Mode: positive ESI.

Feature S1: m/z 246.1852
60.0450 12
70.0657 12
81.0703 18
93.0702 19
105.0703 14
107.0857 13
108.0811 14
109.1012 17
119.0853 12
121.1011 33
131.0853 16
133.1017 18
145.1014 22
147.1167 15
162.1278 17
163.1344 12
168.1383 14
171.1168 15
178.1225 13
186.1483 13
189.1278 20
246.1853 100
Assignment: Ion formula C16H24NO+; adduct and structure open. Estimated probability 0.91. tR 141 s.
Annotated peaks: m/z 246.1853 C16H24NO+ precursor | m/z 189.1278 C13H17O+ | m/z 178.1225 C11H16NO+ | m/z 168.1383 C10H18NO+ | m/z 162.1278 C11H16N+ | m/z 119.0853 C9H11+ | m/z 109.1012 C8H13+ | m/z 108.0811 C7H10N+ | m/z 107.0857 C8H11+ | m/z 105.0703 C8H9+ | m/z 93.0702 C7H9+ | m/z 81.0703 C6H9+ | m/z 70.0657 C4H8N+ | m/z 60.0450 C2H6NO+

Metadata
Source given for the study: environmental samples
Instrument: Q Exactive HF
Preparation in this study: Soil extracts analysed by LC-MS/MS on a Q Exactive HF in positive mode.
Setting: forest
Method: positive mode LC-MS/MS, Q Exactive HF
Material: forest soil
Title: Tuebingen Forest Soil Meta-Metabolome
